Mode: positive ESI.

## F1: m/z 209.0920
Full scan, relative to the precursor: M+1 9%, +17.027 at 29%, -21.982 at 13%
70.065 = 100 "C4H8N+", 84.045 = 54 "C4H6NO+", 181.097 = 36 "C9H13N2O2+ (CO lost)", 192.955 = 20, 203.204 = 16
Assignment: Ion formula C10H13N2O3+; adduct and structure open. RT 986 s. CE 50.

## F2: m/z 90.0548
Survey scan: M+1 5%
44.049 = 100 "C2H6N+ (CH2O2 lost)", 48.021 = 5, 72.081 = 12
Assignment: Ion formula C3H8NO2+; adduct and structure open. RT 986 s. CE 50.
Chance of each structure for C3H7NO2 [M+H]+: 0.26 Alanine, CC(N)C(=O)O; 0.04 beta-Alanine, NCCC(=O)O; 0.04 Sarcosine, CNCC(=O)O; 0.66 other

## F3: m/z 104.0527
56.050 = 97 "C3H6N+ (CH4S lost)", 58.065 = 38 "C3H8N+ (CH2S lost)", 61.011 = 100 "C2H5S+ (C2H5N lost)", 76.091 = 21
Assignment: Ion formula C4H10NS+; adduct and structure open. Possibly formed in the source. RT 987 s. CE 50.

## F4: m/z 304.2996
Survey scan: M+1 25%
58.065 = 30 "C3H8N+", 91.054 = 100 "C7H7+", 212.237 = 25 "C14H30N+ (C7H8 lost)", 304.300 = 38 "C21H38N+ (precursor)"
Assignment: Benzododecinium, CCCCCCCCCCCC[N+](C)(C)Cc1ccccc1 or a close isomer (C21H38N, [M]+). Class: Benzene and substituted derivatives. RT 987 s. CE 50.
Chance of each structure for C21H38N [M]+: 0.97 Benzododecinium, CCCCCCCCCCCC[N+](C)(C)Cc1ccccc1; 0.03 other

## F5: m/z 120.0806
56.049 = 30 "C3H6N+ (C5H4 lost)", 74.060 = 29, 93.070 = 10 "C7H9+ (HCN lost)", 103.054 = 40 "C8H7+ (NH3 lost)", 120.081 = 100 "C8H10N+ (precursor)"
Assignment: Ion formula C8H10N+; adduct and structure open. Possibly formed in the source. RT 987 s. CE 50.

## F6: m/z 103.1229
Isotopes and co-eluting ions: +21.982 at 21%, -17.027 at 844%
41.932 = 20, 58.065 = 78 "C3H8N+ (C2H7N lost)", 67.050 = 19, 75.077 = 18, 86.096 = 100 "C5H12N+ (NH3 lost)"
Assignment: Ion C5H15N2+, likely [M+H]+ of C5H14N2; structure open. Class: Organonitrogen compounds. RT 987 s. CE 50.
Chance of each structure for C5H14N2 [M+H]+: 0.25 Dimethylaminopropylamine, CN(C)CCCN; 0.04 Cadaverine, NCCCCCN; 0.71 other

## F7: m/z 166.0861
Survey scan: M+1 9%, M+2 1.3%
103.054 = 14 "C8H7+ (CH5NO2 lost)", 120.081 = 100 "C8H10N+ phenylalanine immonium", 131.049 = 4 "C9H7O+ (H2O + NH3 lost)"
Assignment: [M+H]+ of C9H11NO2: Phenylalanine, NC(Cc1ccccc1)C(=O)O. Class: Carboxylic acids and derivatives. RT 988 s. CE 50.
Chance of each structure for C9H11NO2 [M+H]+: 0.95 Phenylalanine, NC(Cc1ccccc1)C(=O)O; 0.05 other

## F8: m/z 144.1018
59.010 = 39, 98.060 = 100 "C5H8NO+ (C2H6O lost)", 98.096 = 92 "C6H12N+ (CH2O2 lost)", 114.920 = 47
Assignment: Ion formula C7H14NO2+; adduct and structure open. RT 989 s. CE 50.

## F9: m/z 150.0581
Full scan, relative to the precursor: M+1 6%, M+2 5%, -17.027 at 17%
56.049 = 100 "C3H6N+ (C2H6O2S lost)", 61.011 = 97 "C2H5S+ (C3H7NO2 lost)", 104.053 = 41 "C4H10NS+ (CH2O2 lost)", 133.031 = 18 "C5H9O2S+ (NH3 lost)"
Assignment: [M+H]+ of C5H11NO2S: Methionine, CSCCC(N)C(=O)O. Class: Carboxylic acids and derivatives. RT 989 s. CE 50.
Chance of each structure for C5H11NO2S [M+H]+: 0.90 Methionine, CSCCC(N)C(=O)O; 0.10 other

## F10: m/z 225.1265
58.065 = 100 "C3H8N+", 84.044 = 76 "C4H6NO+", 86.097 = 58 "C5H12N+", 98.060 = 28 "C5H8NO+", 101.924 = 22, 108.927 = 25, 168.068 = 44 "C5H14NO3S+ (C3H7N lost)", 225.126 = 45 "C8H21N2O3S+ (precursor)"
Assignment: Ion formula C8H21N2O3S+; adduct and structure open. Class: Organic sulfonic acids and derivatives. RT 989 s. CE 50.
Chance of each structure for C8H21N2O3S [M]+: 0.30 3-aminopropyl-dimethyl-(3-sulfopropyl)azanium, C[N+](C)(CCCN)CCCS(=O)(=O)O; 0.70 other

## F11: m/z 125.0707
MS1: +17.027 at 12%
56.049 = 53 "C3H6N+ (C3H3NO lost)", 120.834 = 43, 125.071 = 100 "C6H9N2O+ (precursor)"
Assignment: Ion formula C6H9N2O+; adduct and structure open. This ion alone may not settle the call. RT 990 s. CE 50.

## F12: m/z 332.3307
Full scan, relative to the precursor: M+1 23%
58.065 = 39 "C3H8N+", 91.054 = 100 "C7H7+", 240.268 = 22 "C16H34N+ (C7H8 lost)", 332.331 = 54 "C23H42N+ (precursor)"
Assignment: Benzyl-dimethyl-tetradecylammonium, CCCCCCCCCCCCCC[N+](C)(C)Cc1ccccc1 or a close isomer (C23H42N, [M]+). Class: Benzene and substituted derivatives. RT 990 s. CE 50.
Chance of each structure for C23H42N [M]+: 0.97 Benzyl-dimethyl-tetradecylammonium, CCCCCCCCCCCCCC[N+](C)(C)Cc1ccccc1; 0.03 other

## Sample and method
Instrument: Thermo Orbitrap Exploris 240
Sample: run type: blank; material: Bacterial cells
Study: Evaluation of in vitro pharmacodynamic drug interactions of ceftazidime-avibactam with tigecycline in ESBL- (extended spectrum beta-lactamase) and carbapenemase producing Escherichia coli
